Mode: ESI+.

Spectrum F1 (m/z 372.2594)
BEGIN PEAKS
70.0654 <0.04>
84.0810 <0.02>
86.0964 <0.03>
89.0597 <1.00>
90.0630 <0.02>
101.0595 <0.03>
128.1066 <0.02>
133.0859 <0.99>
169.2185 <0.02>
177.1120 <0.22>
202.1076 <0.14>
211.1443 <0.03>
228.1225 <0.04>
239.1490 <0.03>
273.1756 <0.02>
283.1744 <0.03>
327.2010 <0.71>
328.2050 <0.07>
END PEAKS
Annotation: Ion C16H38NO8+, likely [M+NH4]+ of C16H34O8; structure open. Likely class: Organooxygen compounds. (p = 0.93). Elutes at 130 s.
Assigned peaks: 327.2010 C14H31O8+ (loss of C2H7N); 202.1076 C9H16NO4+; 177.1120 C8H17O4+; 133.0859 C6H13O3+; 89.0597 C4H9O2+
Possible structures for C16H34O8 [M+NH4]+ (probability): CCOCCOCCOCCOCCOCCOCCOCCO, p=0.20; none of these, p=0.80

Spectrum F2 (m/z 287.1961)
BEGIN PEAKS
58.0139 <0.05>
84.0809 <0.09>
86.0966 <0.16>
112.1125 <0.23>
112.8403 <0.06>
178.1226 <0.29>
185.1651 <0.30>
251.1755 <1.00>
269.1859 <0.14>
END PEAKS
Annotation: The ion is C14H27N2O4+. (p = 0.99). Elutes at 123 s.
Assigned peaks: 269.1859 C14H25N2O3+ (loss of H2O); 251.1755 C14H23N2O2+ (loss of 2 H2O); 185.1651 C10H21N2O+; 178.1226 C11H16NO+; 112.1125 C7H14N+; 86.0966 C5H12N+; 84.0809 C5H10N+

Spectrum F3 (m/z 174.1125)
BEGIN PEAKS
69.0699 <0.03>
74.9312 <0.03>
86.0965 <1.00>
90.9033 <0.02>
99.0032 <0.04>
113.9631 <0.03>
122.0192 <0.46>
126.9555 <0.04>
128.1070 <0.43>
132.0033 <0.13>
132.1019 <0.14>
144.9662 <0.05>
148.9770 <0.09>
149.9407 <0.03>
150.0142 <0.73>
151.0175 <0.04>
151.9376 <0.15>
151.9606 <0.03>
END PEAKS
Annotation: Ion C8H16NO3+, likely [M+H]+ of C8H15NO3; structure open. Likely class: Carboxylic acids and derivatives. (p = 0.98). Elutes at 125 s.
Assigned peaks: 132.1019 C6H14NO2+ (loss of C2H2O); 128.1070 C7H14NO+ (loss of CH2O2); 86.0965 C5H12N+ (loss of C3H4O3)
Possible structures for C8H15NO3 [M+H]+ (probability): N-acetyl-l-leucine, CC(=O)NC(CC(C)C)C(=O)O, p=0.19; N-Acetyl-allo-isoleucine, CCC(C)C(NC(C)=O)C(=O)O, p=0.12; N-acetyl-d-norleucine, CCCCC(NC(C)=O)C(=O)O, p=0.10; none of these, p=0.59

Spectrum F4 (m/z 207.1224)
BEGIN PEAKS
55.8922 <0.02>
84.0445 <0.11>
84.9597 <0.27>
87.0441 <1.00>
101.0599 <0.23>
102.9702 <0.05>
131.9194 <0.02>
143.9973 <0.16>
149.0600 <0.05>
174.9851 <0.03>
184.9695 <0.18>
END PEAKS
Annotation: Ion C9H19O5+, likely [M+H]+ of C9H18O5; structure open. (p = 0.96). Elutes at 115 s.
Assigned peaks: 101.0599 C5H9O2+; 87.0441 C4H7O2+

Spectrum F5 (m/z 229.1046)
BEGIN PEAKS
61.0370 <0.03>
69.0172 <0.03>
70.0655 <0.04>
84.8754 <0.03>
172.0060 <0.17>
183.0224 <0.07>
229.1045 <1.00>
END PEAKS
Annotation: No annotation. Elutes at 113 s.

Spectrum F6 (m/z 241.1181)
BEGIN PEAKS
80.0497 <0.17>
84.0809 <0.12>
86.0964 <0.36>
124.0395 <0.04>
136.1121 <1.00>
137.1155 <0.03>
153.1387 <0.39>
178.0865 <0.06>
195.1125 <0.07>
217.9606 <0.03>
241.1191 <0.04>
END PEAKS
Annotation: The ion is C11H17N2O4+. (p = 0.99). Elutes at 120 s.
Assigned peaks: 241.1191 C11H17N2O4+ (precursor); 195.1125 C10H15N2O2+ (loss of CH2O2); 178.0865 C10H12NO2+ (loss of CH5NO2); 153.1387 C9H17N2+ (loss of C2O4); 136.1121 C9H14N+; 86.0964 C5H12N+; 84.0809 C5H10N+; 80.0497 C5H6N+

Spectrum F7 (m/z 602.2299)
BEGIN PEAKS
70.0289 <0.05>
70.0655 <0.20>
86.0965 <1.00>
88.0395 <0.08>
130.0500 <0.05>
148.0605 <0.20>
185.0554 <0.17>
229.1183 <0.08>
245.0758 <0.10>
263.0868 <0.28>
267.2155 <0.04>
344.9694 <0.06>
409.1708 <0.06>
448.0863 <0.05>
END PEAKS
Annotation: Ion C24H36N5O13+, likely [M+H]+ of C24H35N5O13; structure open. Likely class: Polypeptides. (p = 0.96). Elutes at 119 s.
Assigned peaks: 263.0868 C9H15N2O7+; 229.1183 C10H17N2O4+; 185.0554 C7H9N2O4+; 148.0605 C5H10NO4+; 130.0500 C5H8NO3+; 88.0395 C3H6NO2+; 86.0965 C5H12N+; 70.0655 C4H8N+; 70.0289 C3H4NO+

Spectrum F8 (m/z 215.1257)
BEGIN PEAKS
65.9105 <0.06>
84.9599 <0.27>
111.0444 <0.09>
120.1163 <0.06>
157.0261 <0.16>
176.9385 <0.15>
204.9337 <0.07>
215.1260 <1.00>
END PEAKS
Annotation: Unknown. Elutes at 101 s.

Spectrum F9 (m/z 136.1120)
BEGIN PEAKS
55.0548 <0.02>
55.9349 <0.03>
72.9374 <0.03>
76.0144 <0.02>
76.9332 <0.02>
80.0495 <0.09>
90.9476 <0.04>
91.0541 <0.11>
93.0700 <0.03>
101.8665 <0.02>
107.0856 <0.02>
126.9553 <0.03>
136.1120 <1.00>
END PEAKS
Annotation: The ion is C9H14N+. (p = 1.00). Elutes at 111 s.
Assigned peaks: 136.1120 C9H14N+ (precursor); 107.0856 C8H11+ (loss of CH3N); 93.0700 C7H9+ (loss of C2H5N); 91.0541 C7H7+ (loss of C2H7N); 80.0495 C5H6N+ (loss of C4H8); 55.0548 C4H7+ (loss of C5H7N)

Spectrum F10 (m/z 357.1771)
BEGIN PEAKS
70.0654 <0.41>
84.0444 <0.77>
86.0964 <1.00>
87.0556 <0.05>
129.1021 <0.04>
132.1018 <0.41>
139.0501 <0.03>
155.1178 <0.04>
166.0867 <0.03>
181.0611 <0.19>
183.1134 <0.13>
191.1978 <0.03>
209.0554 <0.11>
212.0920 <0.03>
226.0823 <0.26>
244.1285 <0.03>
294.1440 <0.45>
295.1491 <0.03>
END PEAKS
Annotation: Ion C15H25N4O6+, likely [M+H]+ of C15H24N4O6; structure open. (p = 0.99). Elutes at 121 s.
Assigned peaks: 294.1440 C14H20N3O4+ (loss of CH5NO2); 226.0823 C9H12N3O4+; 209.0554 C9H9N2O4+; 183.1134 C9H15N2O2+; 181.0611 C8H9N2O3+; 132.1018 C6H14NO2+; 87.0556 C3H7N2O+; 86.0964 C5H12N+; 84.0444 C4H6NO+; 70.0654 C4H8N+

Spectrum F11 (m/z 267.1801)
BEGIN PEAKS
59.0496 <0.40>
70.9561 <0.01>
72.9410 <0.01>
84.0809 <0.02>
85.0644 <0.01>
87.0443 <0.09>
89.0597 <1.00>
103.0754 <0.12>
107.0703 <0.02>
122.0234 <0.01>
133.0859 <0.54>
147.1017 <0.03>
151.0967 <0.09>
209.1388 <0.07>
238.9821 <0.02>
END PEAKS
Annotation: The ion is C12H27O6+. Likely class: Organooxygen compounds. (p = 1.00). Elutes at 137 s.
Assigned peaks: 209.1388 C9H21O5+ (loss of C3H6O); 151.0967 C6H15O4+; 133.0859 C6H13O3+; 103.0754 C5H11O2+; 89.0597 C4H9O2+; 87.0443 C4H7O2+; 59.0496 C3H7O+

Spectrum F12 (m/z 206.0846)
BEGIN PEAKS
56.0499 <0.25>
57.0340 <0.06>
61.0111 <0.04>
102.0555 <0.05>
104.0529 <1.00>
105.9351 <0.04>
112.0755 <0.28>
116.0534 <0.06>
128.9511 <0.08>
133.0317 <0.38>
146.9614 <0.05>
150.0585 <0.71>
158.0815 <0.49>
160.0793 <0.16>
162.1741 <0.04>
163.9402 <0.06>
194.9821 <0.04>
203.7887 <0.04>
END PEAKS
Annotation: [M+H]+ of C8H15NO3S; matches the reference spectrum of CCC(=O)NC(CCSC)C(=O)O. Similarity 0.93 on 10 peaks. Elutes at 100 s.
Assigned peaks: 160.0793 C7H14NOS+ (loss of CH2O2); 158.0815 C7H12NO3+ (loss of CH4S); 150.0585 C5H12NO2S+ (loss of C3H4O); 133.0317 C5H9O2S+ (loss of C3H7NO); 112.0755 C6H10NO+ (loss of C2H6O2S); 104.0529 C4H10NS+; 102.0555 C4H8NO2+; 61.0111 C2H5S+; 57.0340 C3H5O+; 56.0499 C3H6N+

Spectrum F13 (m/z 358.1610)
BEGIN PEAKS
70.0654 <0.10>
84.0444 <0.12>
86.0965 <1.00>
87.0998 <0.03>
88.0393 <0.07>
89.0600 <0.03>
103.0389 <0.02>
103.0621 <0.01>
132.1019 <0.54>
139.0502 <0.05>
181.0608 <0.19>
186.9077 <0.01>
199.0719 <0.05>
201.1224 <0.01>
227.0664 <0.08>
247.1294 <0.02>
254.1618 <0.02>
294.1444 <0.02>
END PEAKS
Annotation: Ion C15H24N3O7+, likely [M+H]+ of C15H23N3O7; structure open. (p = 0.92). Elutes at 128 s.
Assigned peaks: 227.0664 C9H11N2O5+; 199.0719 C8H11N2O4+; 181.0608 C8H9N2O3+; 139.0502 C6H7N2O2+; 132.1019 C6H14NO2+; 88.0393 C3H6NO2+; 86.0965 C5H12N+; 84.0444 C4H6NO+; 70.0654 C4H8N+
Possible structures for C15H23N3O7 [M+H]+ (probability): CCC(C)C(NC(=O)C(CC(=O)O)NC(=O)C1CCC(=O)N1)C(=O)O (in silico), p=0.14; none of these, p=0.86

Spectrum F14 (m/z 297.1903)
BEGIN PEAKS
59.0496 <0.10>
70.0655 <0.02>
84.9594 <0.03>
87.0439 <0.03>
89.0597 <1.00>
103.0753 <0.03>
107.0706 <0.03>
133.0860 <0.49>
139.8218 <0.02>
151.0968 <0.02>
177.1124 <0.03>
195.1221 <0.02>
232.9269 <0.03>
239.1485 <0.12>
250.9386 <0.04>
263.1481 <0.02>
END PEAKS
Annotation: Ion C13H29O7+, likely [M+H]+ of C13H28O7; structure open. Likely class: Organooxygen compounds. (p = 0.99). Elutes at 133 s.
Assigned peaks: 239.1485 C10H23O6+ (loss of C3H6O); 133.0860 C6H13O3+; 89.0597 C4H9O2+; 59.0496 C3H7O+
Possible structures for C13H28O7 [M+H]+ (probability): hexaethylene glycol monomethyl ether, COCCOCCOCCOCCOCCOCCO, p=0.19; CC(CO)OCCOCCOCCOCCOCCO (in silico), p=0.11; OCCCOCCOCCOCCOCCOCCO, p=0.10; CC(O)COCCOCCOCCOCCOCCO, p=0.09; none of these, p=0.51

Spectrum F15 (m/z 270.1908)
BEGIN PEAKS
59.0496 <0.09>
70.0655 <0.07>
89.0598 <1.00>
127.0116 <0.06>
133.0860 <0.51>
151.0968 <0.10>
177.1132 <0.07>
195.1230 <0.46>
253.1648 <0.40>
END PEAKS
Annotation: Ion C11H28NO6+, likely [M+NH4]+ of C11H24O6; structure open. Likely class: Organooxygen compounds. (p = 0.99). Elutes at 88 s.
Assigned peaks: 253.1648 C11H25O6+ (loss of NH3); 195.1230 C8H19O5+ (loss of C3H9NO); 151.0968 C6H15O4+; 133.0860 C6H13O3+; 89.0598 C4H9O2+; 59.0496 C3H7O+
Possible structures for C11H24O6 [M+NH4]+ (probability): CC(CO)OCCOCCOCCOCCO (in silico), p=0.10; CC(O)COCCOCCOCCOCCO, p=0.10; 2,5,8,11,14-Pentaoxahexadecan-16-ol, COCCOCCOCCOCCOCCO, p=0.07; none of these, p=0.73

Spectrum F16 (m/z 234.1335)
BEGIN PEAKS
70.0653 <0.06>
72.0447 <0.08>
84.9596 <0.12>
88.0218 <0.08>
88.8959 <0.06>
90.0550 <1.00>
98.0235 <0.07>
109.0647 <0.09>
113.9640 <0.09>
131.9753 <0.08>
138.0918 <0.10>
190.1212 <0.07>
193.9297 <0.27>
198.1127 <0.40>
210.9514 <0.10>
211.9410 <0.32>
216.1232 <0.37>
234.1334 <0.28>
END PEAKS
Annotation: Ion C10H20NO5+, likely [M+H]+ of C10H19NO5; structure open. (p = 0.96). Elutes at 59 s.
Assigned peaks: 234.1334 C10H20NO5+ (precursor); 216.1232 C10H18NO4+ (loss of H2O); 198.1127 C10H16NO3+ (loss of 2 H2O); 138.0918 C8H12NO+ (loss of C2H8O4); 109.0647 C7H9O+; 98.0235 C4H4NO2+; 90.0550 C3H8NO2+; 72.0447 C3H6NO+; 70.0653 C4H8N+
Possible structures for C10H19NO5 [M+H]+ (probability): CC(O)C(C)(C)C(O)C(=O)NCCC(=O)O, p=0.33; none of these, p=0.67

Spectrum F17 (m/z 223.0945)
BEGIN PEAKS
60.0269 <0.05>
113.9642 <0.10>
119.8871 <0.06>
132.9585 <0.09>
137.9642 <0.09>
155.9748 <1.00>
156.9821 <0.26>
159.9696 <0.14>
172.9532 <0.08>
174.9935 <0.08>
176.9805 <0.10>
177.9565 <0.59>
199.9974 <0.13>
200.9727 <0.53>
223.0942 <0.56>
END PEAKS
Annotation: No annotation. Elutes at 80 s.

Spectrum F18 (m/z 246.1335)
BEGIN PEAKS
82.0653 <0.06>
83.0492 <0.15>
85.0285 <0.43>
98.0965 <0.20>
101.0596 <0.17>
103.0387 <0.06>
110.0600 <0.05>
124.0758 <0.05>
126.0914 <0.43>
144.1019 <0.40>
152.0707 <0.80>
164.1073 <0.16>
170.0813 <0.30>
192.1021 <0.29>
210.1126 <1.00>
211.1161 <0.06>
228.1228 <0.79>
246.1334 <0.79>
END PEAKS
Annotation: [M+H]+ of CAR 4:1;O, C11H19NO5 (rule-based lipid annotation). Elutes at 53 s.
Assigned peaks: 246.1334 C11H20NO5+ (precursor); 228.1228 C11H18NO4+ (loss of H2O); 210.1126 C11H16NO3+ (loss of 2 H2O); 192.1021 C11H14NO2+ (loss of 3 H2O); 170.0813 C8H12NO3+ (loss of C3H8O2); 164.1073 C10H14NO+ (loss of CH6O4); 152.0707 C8H10NO2+ (loss of C3H10O3); 144.1019 C7H14NO2+; 126.0914 C7H12NO+; 124.0758 C7H10NO+; 110.0600 C6H8NO+; 103.0387 C4H7O3+; 101.0596 C5H9O2+; 98.0965 C6H12N+; 85.0285 C4H5O2+; 83.0492 C5H7O+; 82.0653 C5H8N+

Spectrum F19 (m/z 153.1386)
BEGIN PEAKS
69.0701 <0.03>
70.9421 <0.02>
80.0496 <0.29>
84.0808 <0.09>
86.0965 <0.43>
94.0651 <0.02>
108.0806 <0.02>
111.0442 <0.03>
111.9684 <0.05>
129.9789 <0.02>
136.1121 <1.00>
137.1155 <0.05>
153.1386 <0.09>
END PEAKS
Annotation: The ion is C9H17N2+. (p = 1.00). Elutes at 112 s.
Assigned peaks: 153.1386 C9H17N2+ (precursor); 136.1121 C9H14N+ (loss of NH3); 86.0965 C5H12N+ (loss of C4H5N); 84.0808 C5H10N+ (loss of C4H7N); 80.0496 C5H6N+ (loss of C4H11N)

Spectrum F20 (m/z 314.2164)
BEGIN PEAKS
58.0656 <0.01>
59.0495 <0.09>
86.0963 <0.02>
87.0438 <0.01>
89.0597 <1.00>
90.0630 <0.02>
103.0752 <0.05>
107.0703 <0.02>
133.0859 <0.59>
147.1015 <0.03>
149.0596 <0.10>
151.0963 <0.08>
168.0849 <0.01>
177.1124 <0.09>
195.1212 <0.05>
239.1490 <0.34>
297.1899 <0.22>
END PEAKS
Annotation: Ion C13H32NO7+, likely [M+NH4]+ of C13H28O7; structure open. Likely class: Organooxygen compounds. (p = 0.99). Elutes at 132 s.
Assigned peaks: 297.1899 C13H29O7+ (loss of NH3); 239.1490 C10H23O6+ (loss of C3H9NO); 151.0963 C6H15O4+; 149.0596 C9H9O2+; 133.0859 C6H13O3+; 103.0752 C5H11O2+; 89.0597 C4H9O2+; 59.0495 C3H7O+
Possible structures for C13H28O7 [M+NH4]+ (probability): hexaethylene glycol monomethyl ether, COCCOCCOCCOCCOCCOCCO, p=0.30; OCCCOCCOCCOCCOCCOCCO, p=0.25; CC(O)COCCOCCOCCOCCOCCO, p=0.07; none of these, p=0.38

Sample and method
Species: Homo sapiens
Mass spectrometer: Q Exactive
Time: 16:00 h
Material: saliva
Extract: 80% methanol
Dataset: SEED - Saliva Dataset
MassIVE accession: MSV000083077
